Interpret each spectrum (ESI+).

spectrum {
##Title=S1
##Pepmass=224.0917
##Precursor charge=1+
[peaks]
- 132.0445 / 32.52 C8H6NO+ (loss of C3H8O3)
- 134.0601 / 47.24 C8H8NO+ (loss of C3H6O3)
- 162.0551 / 64.65 C9H8NO2+ (loss of C2H6O2)
- 180.0656 / 41.33 C9H10NO3+ (loss of C2H4O)
- 206.0812 / 100.00 C11H12NO3+ (loss of H2O)
- 224.0919 / 87.06 C11H14NO4+ precursor
}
Composition C11H14NO4+; not identified further. (p = 0.99).
Structure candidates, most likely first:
- 4-[bis(2-hydroxyethyl)amino]-2-hydroxybenzoic acid, O=C(O)c1ccc(N(CCO)CCO)cc1O as [M+H-H2O]+ (0.07)
- 3-[6-(1,3-dioxolan-2-yl)-2-pyridinyl]oxetan-3-ol, OC1(c2cccc(C3OCCO3)n2)COC1 as [M+H]+ (0.04)
- something else (0.89)

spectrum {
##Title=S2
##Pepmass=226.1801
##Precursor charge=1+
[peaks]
- 55.0543 / 38.84 C4H7+
- 57.0699 / 18.68 C4H9+
- 69.0699 / 28.10 C5H9+
- 81.0699 / 28.64 C6H9+
- 83.0855 / 35.72 C6H11+
- 95.0855 / 26.51 C7H11+
- 97.1012 / 17.07 C7H13+
- 163.1481 / 17.09 C12H19+ (loss of CH5NO2)
- 180.1748 / 34.99 C12H22N+ (loss of CH2O2)
- 226.1803 / 100.00 C13H24NO2+ precursor
}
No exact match. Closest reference: FA 13:1;O2 ([M+H-H2O]+ 227.1642), shifted by -0.9840 (+HN -O). Ion formula C13H24NO2+. Probably O replaced by NH (such as acid to amide); the site is not known. Treat the relationship as a lead only.

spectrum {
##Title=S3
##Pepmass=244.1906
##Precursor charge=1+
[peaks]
- 55.0543 / 15.86 C4H7+
- 57.0699 / 9.83 C4H9+
- 69.0699 / 13.82 C5H9+
- 81.0699 / 15.43 C6H9+
- 83.0855 / 19.46 C6H11+
- 95.0855 / 13.20 C7H11+
- 97.1013 / 9.98 C7H13+
- 107.0855 / 8.80 C8H11+
- 180.1750 / 12.40 C12H22N+ (loss of CH2O2 + H2O)
- 226.1802 / 100.00 C13H24NO2+ (loss of H2O)
}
C13H26NO3+; most likely C13H25NO3 as [M+H]+. No structure assigned. Class: Fatty Acyls. (p = 0.96).

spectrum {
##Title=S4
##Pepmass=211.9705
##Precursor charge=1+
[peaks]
- 53.0386 / 4.38 C4H5+
- 77.0386 / 3.49 C6H5+
- 78.0464 / 5.20 C6H6+•
- 95.0491 / 3.98 C6H7O+
- 104.0495 / 41.48 C7H6N+
- 105.0574 / 24.60 C7H7N+•
- 122.0601 / 7.71
- 156.9648 / 4.53 C6H6Br+ (loss of C2HNO)
- 183.9757 / 38.70 C7H7BrN+ (loss of CO)
- 211.9707 / 100.00 C8H7BrNO+ precursor
}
Composition C8H7BrNO+; not identified further. (p = 0.99).

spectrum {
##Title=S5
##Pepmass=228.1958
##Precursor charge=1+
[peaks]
- 55.0542 / 48.29 C4H7+
- 67.0542 / 57.47 C5H7+
- 69.0699 / 22.60 C5H9+
- 81.0699 / 53.66 C6H9+
- 83.0855 / 33.01 C6H11+
- 95.0855 / 100.00 C7H11+
- 109.1011 / 52.10 C8H13+
- 175.1481 / 39.53 C13H19+ (loss of 2 H2O + NH3)
- 193.1588 / 23.80 C13H21O+ (loss of H2O + NH3)
- 228.1962 / 18.65 C13H26NO2+ precursor
}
Composition C13H26NO2+; not identified further. (p = 1.00).

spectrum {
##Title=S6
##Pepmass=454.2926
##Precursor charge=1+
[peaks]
- 57.0699 / 5.79 C4H9+
- 62.0601 / 26.86 C2H8NO+
- 282.2795 / 8.07 C18H36NO+
- 313.2739 / 100.00 C19H37O3+
- 393.2395 / 7.33 C19H38O6P+ (loss of C2H7NO)
- 436.2822 / 35.03 C21H43NO6P+ (loss of H2O)
- 454.2928 / 91.99 C21H45NO7P+ precursor
}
Lipid: LPE 16:0 (C21H44NO7P, [M+H]+).

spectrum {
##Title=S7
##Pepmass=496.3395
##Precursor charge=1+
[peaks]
- 57.0699 / 4.10 C4H9+
- 60.0808 / 19.93 C3H10N+
- 71.0730 / 4.48
- 71.0855 / 2.63
- 86.0964 / 64.75 C5H12N+
- 104.1070 / 98.44 C5H14NO+
- 124.9998 / 34.16 C2H6O4P+
- 184.0734 / 100.00 C5H15NO4P+
- 478.3289 / 10.83 C24H49NO6P+ (loss of H2O)
- 496.3396 / 69.14 C24H51NO7P+ precursor
}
Fragments are those of a lysophosphatidylcholine. Mass fits LPC 16:0, C24H50NO7P, as [M+H]+.

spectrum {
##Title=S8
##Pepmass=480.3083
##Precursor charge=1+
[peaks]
- 62.0601 / 23.33 C2H8NO+
- 339.2894 / 100.00 C21H39O3+
- 462.2979 / 27.00 C23H45NO6P+ (loss of H2O)
- 480.3085 / 98.54 C23H47NO7P+ precursor
}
C23H47NO7P+; most likely C23H46NO7P as [M+H]+. No structure assigned. Class: Glycerophospholipids. (p = 0.98).

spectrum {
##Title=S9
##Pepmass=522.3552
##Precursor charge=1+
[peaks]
- 60.0808 / 16.14 C3H10N+
- 86.0964 / 59.77 C5H12N+
- 104.1070 / 82.32 C5H14NO+
- 124.9999 / 33.23 C2H6O4P+
- 184.0734 / 100.00 C5H15NO4P+
- 504.3446 / 8.29 C26H51NO6P+ (loss of H2O)
- 522.3553 / 62.45 C26H53NO7P+ precursor
}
[M+H]+ of LPC 18:1, C26H52NO7P (rule-based lipid annotation).

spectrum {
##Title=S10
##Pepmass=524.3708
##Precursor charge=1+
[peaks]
- 60.0808 / 17.74 C3H10N+
- 86.0964 / 62.21 C5H12N+
- 104.1070 / 100.00 C5H14NO+
- 124.9999 / 35.38 C2H6O4P+
- 184.0734 / 96.24 C5H15NO4P+
- 506.3609 / 11.29 C26H53NO6P+ (loss of H2O)
- 524.3710 / 80.13 C26H55NO7P+ precursor
}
[M+H]+ of LPC 18:0, C26H54NO7P (rule-based lipid annotation).

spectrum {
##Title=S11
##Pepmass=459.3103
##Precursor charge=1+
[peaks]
- 55.0542 / 16.30 C4H7+
- 57.0699 / 18.23 C4H9+
- 69.0699 / 100.00 C5H9+
- 81.0699 / 28.61 C6H9+
- 83.0855 / 22.95 C6H11+
}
Ion formula probably C28H43O5+. (p = 0.75).

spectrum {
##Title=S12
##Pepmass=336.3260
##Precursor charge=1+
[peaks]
- 55.0542 / 86.57 C4H7+
- 57.0699 / 88.48 C4H9+
- 67.0542 / 63.18 C5H7+
- 69.0699 / 100.00 C5H9+
- 81.0699 / 96.19 C6H9+
- 83.0855 / 62.11 C6H11+
- 95.0855 / 87.74 C7H11+
- 109.1011 / 43.73 C8H13+
- 319.2993 / 67.38 C22H39O+ (loss of NH3)
- 336.3262 / 65.04 C22H42NO+ precursor
}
Composition C22H42NO+; not identified further. (p = 0.99).
